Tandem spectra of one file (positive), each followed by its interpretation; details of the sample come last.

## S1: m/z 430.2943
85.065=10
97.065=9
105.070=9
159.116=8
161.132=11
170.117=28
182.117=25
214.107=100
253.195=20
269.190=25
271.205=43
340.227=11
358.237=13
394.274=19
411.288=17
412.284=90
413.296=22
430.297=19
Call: C26H39NO4, [M+H]+: CCC(C)c1c(O)c(C(=O)C2C3C(C)CC(C)CC3C=CC2C2(C)OC2C)c(O)n1C or an isomer (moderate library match). Retention time: 6.3 min.
Annotated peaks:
430.297 C26H40NO4+ (precursor)
412.284 C26H38NO3+ (H2O lost)
394.274 C26H36NO2+ (2 H2O lost)
358.237 C22H32NO3+ (C4H8O lost)
340.227 C22H30NO2+ (C4H10O2 lost)
214.107 C10H16NO4+
182.117 C10H16NO2+
170.117 C9H16NO2+
161.132 C12H17+
159.116 C12H15+
105.070 C8H9+
97.065 C6H9O+

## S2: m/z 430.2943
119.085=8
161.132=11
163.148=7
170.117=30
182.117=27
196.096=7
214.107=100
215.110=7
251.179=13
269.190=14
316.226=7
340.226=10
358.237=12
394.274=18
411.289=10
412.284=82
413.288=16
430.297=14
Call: Level 2: C26H39NO4 | [M+H]+ | CCC(C)c1c(O)c(C(=O)C2C3C(C)CC(C)CC3C=CC2C2(C)OC2C)c(O)n1C. Retention time: 6.1 min.
Annotated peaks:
430.297 C26H40NO4+ (precursor)
412.284 C26H38NO3+ (H2O lost)
394.274 C26H36NO2+ (2 H2O lost)
358.237 C22H32NO3+ (piece *C1C=CC2CC(C)CC(C)C2C1C(=O)c1c(O)c(C(C)CC)n(C)c1O)
340.226 C22H30NO2+ (C4H10O2 lost)
316.226 C20H30NO2+
214.107 C10H16NO4+
196.096 C10H14NO3+ (piece *C(=O)c1c(O)c(C(C)CC)n(C)c1O)
182.117 C10H16NO2+
170.117 C9H16NO2+ (piece *c1c(O)c(C(C)CC)n(C)c1O)
163.148 C12H19+
161.132 C12H17+
119.085 C9H11+

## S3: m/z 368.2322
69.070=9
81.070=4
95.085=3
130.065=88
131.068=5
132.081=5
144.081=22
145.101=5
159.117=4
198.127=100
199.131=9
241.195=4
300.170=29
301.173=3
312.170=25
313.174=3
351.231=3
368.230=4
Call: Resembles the [M+H]+ spectrum of Tryprostatin B (CC(C)=CCc1[nH]c2ccccc2c1CC1NC(=O)C2CCCN2C1=O, m/z 352.2020); the precursor differs by +CH4. Ion C22H30N3O2+, neutral C22H29N3O2. The formula is firmer than the structure. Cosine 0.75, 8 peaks. Retention time: 6.0 min.
Annotated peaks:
368.230 C22H30N3O2+ (precursor)
312.170 C18H22N3O2+ (C4H8 lost)
300.170 C17H22N3O2+ (C5H8 lost)
198.127 C14H16N+
130.065 C9H8N+
69.070 C5H9+

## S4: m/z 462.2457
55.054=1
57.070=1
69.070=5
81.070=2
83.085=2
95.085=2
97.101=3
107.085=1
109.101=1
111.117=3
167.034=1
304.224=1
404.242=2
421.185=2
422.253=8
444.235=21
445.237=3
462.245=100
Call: C23H37NNaO7+; most likely C23H37NO7 as [M+Na]+. No structure assigned. (p = 0.94). Retention time: 6.2 min.
Annotated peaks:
462.245 C23H37NNaO7+ (precursor)
444.235 C23H35NNaO6+ (H2O lost)
422.253 C23H36NO6+ (HNaO lost)
404.242 C23H34NO5+ (H3NaO2 lost)
304.224 C17H31NNaO2+
167.034 C8H7O4+
111.117 C8H15+
109.101 C8H13+
107.085 C8H11+
97.101 C7H13+
95.085 C7H11+
83.085 C6H11+
81.070 C6H9+
69.070 C5H9+
57.070 C4H9+
55.054 C4H7+

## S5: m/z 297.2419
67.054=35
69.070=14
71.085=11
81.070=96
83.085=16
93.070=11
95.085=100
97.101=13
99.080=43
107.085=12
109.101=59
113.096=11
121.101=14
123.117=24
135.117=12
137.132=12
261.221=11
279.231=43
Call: Ion formula C18H33O3+; adduct and structure open. (p = 1.00). Retention time: 6.3 min.
Annotated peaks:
279.231 C18H31O2+ (H2O lost)
261.221 C18H29O+ (2 H2O lost)
137.132 C10H17+
135.117 C10H15+
123.117 C9H15+
121.101 C9H13+
113.096 C7H13O+
109.101 C8H13+
107.085 C8H11+
99.080 C6H11O+
97.101 C7H13+
95.085 C7H11+
93.070 C7H9+
83.085 C6H11+
81.070 C6H9+
71.085 C5H11+
69.070 C5H9+
67.054 C5H7+

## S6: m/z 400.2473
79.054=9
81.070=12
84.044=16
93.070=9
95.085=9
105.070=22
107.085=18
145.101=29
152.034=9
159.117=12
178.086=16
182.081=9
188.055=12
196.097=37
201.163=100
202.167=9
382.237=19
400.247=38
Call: Formula C24H33NO4, ion [M+H]+. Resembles Altersetin (CC=CC=CC1C=CC2CC(C)CCC2C1(C)C(O)=C1C(=O)C(C(C)O)N=C1O) but not peak for peak; possibly an isomer. Alternative with the same formula: CC=CC=CC1C=CC2CC(C)CCC2C1(C)C(=O)c1c(O)[nH]c(C(C)O)c1O. Compound class: Pyrrolines. Retention time: 6.1 min.
Annotated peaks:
400.247 C24H34NO4+ (precursor)
382.237 C24H32NO3+ (H2O lost)
201.163 C15H21+
196.097 C10H14NO3+
182.081 C9H12NO3+
178.086 C10H12NO2+
159.117 C12H15+
152.034 C7H6NO3+
145.101 C11H13+
107.085 C8H11+
105.070 C8H9+
95.085 C7H11+
93.070 C7H9+
84.044 C4H6NO+
81.070 C6H9+
79.054 C6H7+

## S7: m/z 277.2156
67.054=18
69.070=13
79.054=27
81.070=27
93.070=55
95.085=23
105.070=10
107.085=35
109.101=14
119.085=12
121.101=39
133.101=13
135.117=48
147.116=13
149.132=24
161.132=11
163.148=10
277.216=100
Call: Ion formula C18H29O2+; adduct and structure open. (p = 1.00). Retention time: 6.3 min.
Annotated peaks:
277.216 C18H29O2+ (precursor)
163.148 C12H19+
161.132 C12H17+
149.132 C11H17+
147.116 C11H15+
135.117 C10H15+
133.101 C10H13+
121.101 C9H13+
119.085 C9H11+
109.101 C8H13+
107.085 C8H11+
105.070 C8H9+
95.085 C7H11+
93.070 C7H9+
81.070 C6H9+
79.054 C6H7+
69.070 C5H9+
67.054 C5H7+

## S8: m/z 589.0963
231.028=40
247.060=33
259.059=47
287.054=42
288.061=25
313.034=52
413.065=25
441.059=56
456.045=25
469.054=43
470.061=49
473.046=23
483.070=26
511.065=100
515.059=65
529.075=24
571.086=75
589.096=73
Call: Ion formula C30H21O13+; adduct and structure open. Class: Naphthopyrans. (p = 0.99). Retention time: 6.0 min.
Annotated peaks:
589.096 C30H21O13+ (precursor)
571.086 C30H19O12+ (H2O lost)
529.075 C28H17O11+ (C2H4O2 lost)
515.059 C27H15O11+ (C3H6O2 lost)
511.065 C28H15O10+ (C2H6O3 lost)
483.070 C27H15O9+
470.061 C26H14O9+•
441.059 C25H13O8+
413.065 C24H13O7+
313.034 C16H9O7+
288.061 C15H12O6+•
287.054 C15H11O6+
259.059 C14H11O5+
247.060 C13H11O5+
231.028 C12H7O5+

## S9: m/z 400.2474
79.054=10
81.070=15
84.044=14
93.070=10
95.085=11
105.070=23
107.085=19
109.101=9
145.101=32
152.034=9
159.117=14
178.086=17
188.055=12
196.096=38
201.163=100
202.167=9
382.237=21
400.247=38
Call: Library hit: Altersetin; C24H33NO4; [M+H]+; CC=CC=CC1C=CC2CC(C)CCC2C1(C)C(O)=C1C(=O)C(C(C)O)N=C1O. The isomer CC=CC=CC1C=CC2CC(C)CCC2C1(C)C(=O)c1c(O)[nH]c(C(C)O)c1O fits about as well. Class: Pyrrolines. Retention time: 6.3 min.
Annotated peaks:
400.247 C24H34NO4+ (precursor)
382.237 C24H32NO3+ (H2O lost)
201.163 C15H21+
196.096 C10H14NO3+
178.086 C10H12NO2+
159.117 C12H15+
152.034 C7H6NO3+
145.101 C11H13+
109.101 C8H13+
107.085 C8H11+
105.070 C8H9+
95.085 C7H11+
93.070 C7H9+
84.044 C4H6NO+
81.070 C6H9+
79.054 C6H7+

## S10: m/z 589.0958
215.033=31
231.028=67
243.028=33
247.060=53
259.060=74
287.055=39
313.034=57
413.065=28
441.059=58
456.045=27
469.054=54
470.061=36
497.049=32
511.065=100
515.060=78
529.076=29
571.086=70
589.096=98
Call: Ion formula C30H21O13+; adduct and structure open. Class: Naphthopyrans. (p = 0.99). Retention time: 6.3 min.
Annotated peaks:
589.096 C30H21O13+ (precursor)
571.086 C30H19O12+ (H2O lost)
529.076 C28H17O11+ (C2H4O2 lost)
515.060 C27H15O11+ (C3H6O2 lost)
511.065 C28H15O10+ (C2H6O3 lost)
470.061 C26H14O9+•
441.059 C25H13O8+
413.065 C24H13O7+
313.034 C16H9O7+
287.055 C15H11O6+
259.060 C14H11O5+
247.060 C13H11O5+
243.028 C13H7O5+
231.028 C12H7O5+
215.033 C12H7O4+

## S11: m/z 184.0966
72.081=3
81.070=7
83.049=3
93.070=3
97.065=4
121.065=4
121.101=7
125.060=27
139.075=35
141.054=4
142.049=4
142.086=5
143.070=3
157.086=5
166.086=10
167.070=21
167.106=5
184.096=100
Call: Ion formula C9H14NO3+; adduct and structure open. (p = 1.00). Retention time: 6.2 min.
Annotated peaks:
184.096 C9H14NO3+ (precursor)
167.070 C9H11O3+ (NH3 lost)
166.086 C9H12NO2+ (H2O lost)
157.086 C8H13O3+ (HCN lost)
143.070 C7H11O3+ (C2H3N lost)
142.086 C7H12NO2+ (C2H2O lost)
142.049 C6H8NO3+ (C3H6 lost)
141.054 C7H9O3+ (C2H5N lost)
139.075 C8H11O2+ (CH3NO lost)
125.060 C7H9O2+ (C2H5NO lost)
121.065 C8H9O+ (CH5NO2 lost)
97.065 C6H9O+ (C3H5NO2 lost)
93.070 C7H9+ (C2H5NO3 lost)
83.049 C5H7O+
81.070 C6H9+
72.081 C4H10N+

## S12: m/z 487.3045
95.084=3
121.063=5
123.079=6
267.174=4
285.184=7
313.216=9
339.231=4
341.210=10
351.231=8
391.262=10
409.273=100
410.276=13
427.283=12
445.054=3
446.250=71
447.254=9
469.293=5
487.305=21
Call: Ion formula C29H43O6+; adduct and structure open. (p = 1.00). Retention time: 6.1 min.
Annotated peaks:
487.305 C29H43O6+ (precursor)
469.293 C29H41O5+ (H2O lost)
427.283 C27H39O4+ (C2H4O2 lost)
409.273 C27H37O3+ (C2H6O3 lost)
391.262 C27H35O2+ (C2H8O4 lost)
351.231 C24H31O2+
341.210 C22H29O3+
313.216 C21H29O2+
285.184 C19H25O2+

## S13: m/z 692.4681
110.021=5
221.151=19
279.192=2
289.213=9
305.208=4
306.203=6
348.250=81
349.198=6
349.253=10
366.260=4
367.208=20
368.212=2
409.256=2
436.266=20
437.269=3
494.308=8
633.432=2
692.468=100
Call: No confident match or formula. Retention time: 6.3 min.

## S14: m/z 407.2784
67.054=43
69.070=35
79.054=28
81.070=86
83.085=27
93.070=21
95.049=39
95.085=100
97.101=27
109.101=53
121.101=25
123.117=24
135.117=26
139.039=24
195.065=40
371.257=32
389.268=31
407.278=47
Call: Tentative composition C24H39O5+. (p = 0.78). Retention time: 6.2 min.
Annotated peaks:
407.278 C24H39O5+ (precursor)
389.268 C24H37O4+ (H2O lost)
371.257 C24H35O3+ (2 H2O lost)
195.065 C10H11O4+
139.039 C7H7O3+
135.117 C10H15+
123.117 C9H15+
121.101 C9H13+
109.101 C8H13+
97.101 C7H13+
95.085 C7H11+
95.049 C6H7O+
93.070 C7H9+
83.085 C6H11+
81.070 C6H9+
79.054 C6H7+
69.070 C5H9+
67.054 C5H7+

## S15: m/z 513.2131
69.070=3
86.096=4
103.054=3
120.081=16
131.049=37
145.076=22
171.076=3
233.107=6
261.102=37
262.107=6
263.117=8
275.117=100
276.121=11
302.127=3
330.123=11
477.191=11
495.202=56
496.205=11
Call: C29H29N4O5+; most likely C29H28N4O5 as [M+H]+. No structure assigned. Class: Carboxylic acids and derivatives. (p = 0.99). Retention time: 6.3 min.
Annotated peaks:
495.202 C29H27N4O4+ (H2O lost)
477.191 C29H25N4O3+ (2 H2O lost)
330.123 C20H16N3O2+
275.117 C18H15N2O+
263.117 C17H15N2O+
261.102 C17H13N2O+
233.107 C16H13N2+
145.076 C9H9N2+
131.049 C9H7O+
120.081 C8H10N+

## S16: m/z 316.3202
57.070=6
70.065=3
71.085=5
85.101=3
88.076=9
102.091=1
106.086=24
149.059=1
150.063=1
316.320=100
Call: Ion formula C19H42NO2+; adduct and structure open. (p = 1.00). Retention time: 6.0 min.
Annotated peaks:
316.320 C19H42NO2+ (precursor)
85.101 C6H13+
71.085 C5H11+
57.070 C4H9+

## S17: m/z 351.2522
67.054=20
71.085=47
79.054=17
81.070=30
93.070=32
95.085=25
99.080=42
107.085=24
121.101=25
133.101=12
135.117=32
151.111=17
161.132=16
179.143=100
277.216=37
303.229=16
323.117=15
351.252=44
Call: Ion formula C21H35O4+; adduct and structure open. (p = 1.00). Retention time: 6.2 min.
Annotated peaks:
351.252 C21H35O4+ (precursor)
277.216 C18H29O2+ (C3H6O2 lost)
179.143 C12H19O+
161.132 C12H17+
151.111 C10H15O+
135.117 C10H15+
133.101 C10H13+
121.101 C9H13+
107.085 C8H11+
99.080 C6H11O+
95.085 C7H11+
93.070 C7H9+
81.070 C6H9+
79.054 C6H7+
71.085 C5H11+
67.054 C5H7+

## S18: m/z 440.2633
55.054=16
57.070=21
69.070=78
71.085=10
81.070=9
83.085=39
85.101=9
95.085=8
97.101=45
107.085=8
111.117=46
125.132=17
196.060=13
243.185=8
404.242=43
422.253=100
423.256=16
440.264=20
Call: Ion formula C23H38NO7+; adduct and structure open. (p = 0.93). Retention time: 6.3 min.
Annotated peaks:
440.264 C23H38NO7+ (precursor)
422.253 C23H36NO6+ (H2O lost)
404.242 C23H34NO5+ (2 H2O lost)
196.060 C9H10NO4+
125.132 C9H17+
111.117 C8H15+
107.085 C8H11+
97.101 C7H13+
95.085 C7H11+
85.101 C6H13+
83.085 C6H11+
81.070 C6H9+
71.085 C5H11+
69.070 C5H9+
57.070 C4H9+
55.054 C4H7+

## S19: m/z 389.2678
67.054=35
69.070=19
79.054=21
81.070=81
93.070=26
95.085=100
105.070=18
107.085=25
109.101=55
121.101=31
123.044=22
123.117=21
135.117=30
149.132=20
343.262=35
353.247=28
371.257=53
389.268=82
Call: Level 3: related to the [M+H-2H2O]+ ion of a known compound, CC1CCC2(CO)C(C(=O)O)=CCCC2C1(C)CCC(CO)CCO, with +C4H6O (+70.0419 Da). Ion formula C24H37O4+. The link is tentative. Possibly an in-source product of S14. Retention time: 6.2 min.
Annotated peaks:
389.268 C24H37O4+ (precursor)
371.257 C24H35O3+ (H2O lost)
353.247 C24H33O2+ (2 H2O lost)
343.262 C23H35O2+ (CH2O2 lost)
149.132 C11H17+
135.117 C10H15+
123.117 C9H15+
121.101 C9H13+
109.101 C8H13+
107.085 C8H11+
105.070 C8H9+
95.085 C7H11+
93.070 C7H9+
81.070 C6H9+
79.054 C6H7+
69.070 C5H9+
67.054 C5H7+

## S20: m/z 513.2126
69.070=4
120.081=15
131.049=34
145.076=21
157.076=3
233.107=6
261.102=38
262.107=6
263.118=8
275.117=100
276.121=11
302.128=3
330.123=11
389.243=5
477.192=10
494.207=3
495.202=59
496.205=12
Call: C29H29N4O5+; most likely C29H28N4O5 as [M+H]+. No structure assigned. Class: Carboxylic acids and derivatives. (p = 0.99). Retention time: 6.0 min.
Annotated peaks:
495.202 C29H27N4O4+ (H2O lost)
477.192 C29H25N4O3+ (2 H2O lost)
330.123 C20H16N3O2+
275.117 C18H15N2O+
263.118 C17H15N2O+
261.102 C17H13N2O+
233.107 C16H13N2+
145.076 C9H9N2+
131.049 C9H7O+
120.081 C8H10N+
69.070 C5H9+

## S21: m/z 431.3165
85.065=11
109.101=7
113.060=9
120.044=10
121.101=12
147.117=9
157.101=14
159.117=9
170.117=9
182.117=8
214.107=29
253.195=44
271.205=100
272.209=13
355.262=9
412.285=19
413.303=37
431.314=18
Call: C27H43O4+; most likely C27H42O4 as [M+H]+. No structure assigned. Class: Steroids and steroid derivatives. (p = 0.97). Retention time: 6.3 min.
Annotated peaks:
431.314 C27H43O4+ (precursor)
413.303 C27H41O3+ (H2O lost)
355.262 C24H35O2+ (C3H8O2 lost)
271.205 C19H27O+
253.195 C19H25+
159.117 C12H15+
157.101 C12H13+
147.117 C11H15+
121.101 C9H13+
113.060 C6H9O2+
109.101 C8H13+
85.065 C5H9O+

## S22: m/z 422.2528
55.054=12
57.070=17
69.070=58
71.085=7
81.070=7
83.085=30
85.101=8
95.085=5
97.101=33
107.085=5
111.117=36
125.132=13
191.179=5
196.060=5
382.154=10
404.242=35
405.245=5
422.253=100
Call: Tentative composition C23H36NO6+. (p = 0.82). Retention time: 6.3 min.
Annotated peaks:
422.253 C23H36NO6+ (precursor)
404.242 C23H34NO5+ (H2O lost)
196.060 C9H10NO4+
191.179 C14H23+
125.132 C9H17+
111.117 C8H15+
107.085 C8H11+
97.101 C7H13+
95.085 C7H11+
85.101 C6H13+
83.085 C6H11+
81.070 C6H9+
71.085 C5H11+
69.070 C5H9+
57.070 C4H9+
55.054 C4H7+

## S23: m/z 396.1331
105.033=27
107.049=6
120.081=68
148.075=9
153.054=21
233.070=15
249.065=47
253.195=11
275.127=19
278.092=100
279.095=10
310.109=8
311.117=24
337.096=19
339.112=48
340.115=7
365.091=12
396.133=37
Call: [M+H]+ of C24H17N3O3. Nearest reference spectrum 6'-methyl-3-phenylspiro[oxirane-2,7'-quinazolino[3,2-a][1,4]benzodiazepine]-5',13'-dione, CN1C(=O)c2ccccc2-n2c(nc3ccccc3c2=O)C12OC2c1ccccc1; the fit is partial, so an isomer is as likely. Belongs to Organoheterocyclic compounds / Pyrimidodiazepines. Retention time: 6.0 min.
Annotated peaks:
396.133 C24H18N3O3+ (precursor)
365.091 C23H13N2O3+ (CH5N lost)
339.112 C22H15N2O2+ (C2H3NO lost)
337.096 C22H13N2O2+ (C2H5NO lost)
311.117 C21H15N2O+ (C3H3NO2 lost)
278.092 C16H12N3O2+
249.065 C15H9N2O2+
233.070 C15H9N2O+
148.075 C9H10NO+
120.081 C8H10N+
107.049 C7H7O+
105.033 C7H5O+

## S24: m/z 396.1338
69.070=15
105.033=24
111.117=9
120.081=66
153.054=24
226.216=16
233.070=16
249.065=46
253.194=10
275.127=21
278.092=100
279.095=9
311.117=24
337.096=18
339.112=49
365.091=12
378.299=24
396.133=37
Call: Formula C24H17N3O3, ion [M+H]+. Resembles 6'-methyl-3-phenylspiro[oxirane-2,7'-quinazolino[3,2-a][1,4]benzodiazepine]-5',13'-dione (CN1C(=O)c2ccccc2-n2c(nc3ccccc3c2=O)C12OC2c1ccccc1) but not peak for peak; possibly an isomer. Class: Organoheterocyclic compounds / Pyrimidodiazepines. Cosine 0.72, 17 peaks. Retention time: 6.2 min.
Annotated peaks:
396.133 C24H18N3O3+ (precursor)
365.091 C23H13N2O3+ (CH5N lost)
339.112 C22H15N2O2+ (C2H3NO lost)
337.096 C22H13N2O2+ (C2H5NO lost)
311.117 C21H15N2O+ (C3H3NO2 lost)
278.092 C16H12N3O2+
249.065 C15H9N2O2+
233.070 C15H9N2O+
120.081 C8H10N+
105.033 C7H5O+

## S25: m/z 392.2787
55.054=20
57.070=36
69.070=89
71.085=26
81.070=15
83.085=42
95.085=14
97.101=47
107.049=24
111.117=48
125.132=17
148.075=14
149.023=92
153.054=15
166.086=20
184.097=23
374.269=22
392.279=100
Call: Ion formula C23H38NO4+; adduct and structure open. (p = 0.99). Retention time: 6.1 min.
Annotated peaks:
392.279 C23H38NO4+ (precursor)
374.269 C23H36NO3+ (H2O lost)
184.097 C9H14NO3+
166.086 C9H12NO2+
153.054 C8H9O3+
149.023 C8H5O3+
148.075 C9H10NO+
125.132 C9H17+
111.117 C8H15+
107.049 C7H7O+
97.101 C7H13+
95.085 C7H11+
83.085 C6H11+
81.070 C6H9+
71.085 C5H11+
69.070 C5H9+
57.070 C4H9+
55.054 C4H7+

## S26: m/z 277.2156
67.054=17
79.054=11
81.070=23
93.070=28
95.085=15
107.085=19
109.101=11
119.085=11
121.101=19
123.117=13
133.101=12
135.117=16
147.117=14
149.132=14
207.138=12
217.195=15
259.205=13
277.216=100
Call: Ion formula C18H29O2+; adduct and structure open. Possibly formed in the source. (p = 1.00). Retention time: 6.1 min.
Annotated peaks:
277.216 C18H29O2+ (precursor)
259.205 C18H27O+ (H2O lost)
217.195 C16H25+ (C2H4O2 lost)
207.138 C13H19O2+ (C5H10 lost)
149.132 C11H17+
147.117 C11H15+
135.117 C10H15+
133.101 C10H13+
123.117 C9H15+
121.101 C9H13+
119.085 C9H11+
109.101 C8H13+
107.085 C8H11+
95.085 C7H11+
93.070 C7H9+
81.070 C6H9+
79.054 C6H7+
67.054 C5H7+

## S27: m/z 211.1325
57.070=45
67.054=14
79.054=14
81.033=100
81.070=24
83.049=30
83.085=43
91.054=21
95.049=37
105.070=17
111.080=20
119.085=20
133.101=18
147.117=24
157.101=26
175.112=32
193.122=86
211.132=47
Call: Ion formula C12H19O3+; adduct and structure open. (p = 1.00). Retention time: 6.3 min.
Annotated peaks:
211.132 C12H19O3+ (precursor)
193.122 C12H17O2+ (H2O lost)
175.112 C12H15O+ (2 H2O lost)
157.101 C12H13+ (3 H2O lost)
147.117 C11H15+ (CH2O2 + H2O lost)
133.101 C10H13+ (C2H6O3 lost)
119.085 C9H11+ (C3H8O3 lost)
111.080 C7H11O+
105.070 C8H9+
95.049 C6H7O+
91.054 C7H7+
83.085 C6H11+
83.049 C5H7O+
81.070 C6H9+
81.033 C5H5O+
79.054 C6H7+
67.054 C5H7+
57.070 C4H9+

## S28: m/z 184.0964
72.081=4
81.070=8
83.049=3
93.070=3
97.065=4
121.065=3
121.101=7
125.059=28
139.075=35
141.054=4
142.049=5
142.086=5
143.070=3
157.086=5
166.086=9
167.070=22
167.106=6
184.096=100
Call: C9H14NO3+; most likely C9H13NO3 as [M+H]+. No structure assigned. (p = 0.93). Retention time: 6.0 min.
Possible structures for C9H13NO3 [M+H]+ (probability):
3-Aipta, CC(=O)C1=C(O)C(C(C)C)NC1=O 0.20
none of these 0.80
Annotated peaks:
184.096 C9H14NO3+ (precursor)
167.070 C9H11O3+ (NH3 lost)
166.086 C9H12NO2+ (H2O lost)
157.086 C8H13O3+ (HCN lost)
143.070 C7H11O3+ (C2H3N lost)
142.086 C7H12NO2+ (C2H2O lost)
142.049 C6H8NO3+ (C3H6 lost)
141.054 C7H9O3+ (C2H5N lost)
139.075 C8H11O2+ (CH3NO lost)
125.059 C7H9O2+ (C2H5NO lost)
121.065 C8H9O+ (CH5NO2 lost)
97.065 C6H9O+ (C3H5NO2 lost)
93.070 C7H9+ (C2H5NO3 lost)
83.049 C5H7O+
81.070 C6H9+
72.081 C4H10N+

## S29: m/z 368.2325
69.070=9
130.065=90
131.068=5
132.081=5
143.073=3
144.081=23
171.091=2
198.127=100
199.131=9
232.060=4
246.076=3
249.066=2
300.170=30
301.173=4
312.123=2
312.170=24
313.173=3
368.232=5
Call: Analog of Tryprostatin B (CC(C)=CCc1[nH]c2ccccc2c1CC1NC(=O)C2CCCN2C1=O); mass difference +16.0313, +CH4. Formula C22H29N3O2, [M+H]+. The scaffold is a hypothesis. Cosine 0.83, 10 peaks. Retention time: 6.2 min.
Annotated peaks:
368.232 C22H30N3O2+ (precursor)
312.170 C18H22N3O2+ (C4H8 lost)
300.170 C17H22N3O2+ (C5H8 lost)
198.127 C14H16N+
171.091 C11H11N2+
130.065 C9H8N+
69.070 C5H9+

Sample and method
Source given for the study: Alternaria
Instrument: Q Exactive
Preparation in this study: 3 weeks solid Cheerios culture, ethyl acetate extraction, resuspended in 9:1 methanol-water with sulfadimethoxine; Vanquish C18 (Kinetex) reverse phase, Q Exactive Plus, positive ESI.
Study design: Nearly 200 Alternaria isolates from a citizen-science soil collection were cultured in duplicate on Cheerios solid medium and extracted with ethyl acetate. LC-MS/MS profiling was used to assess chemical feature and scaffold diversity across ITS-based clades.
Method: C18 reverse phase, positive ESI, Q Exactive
Time: 3 weeks
Material: fungal culture extract
Extract: ethyl acetate
Study: Chemical and Genetic Fungal Diversity
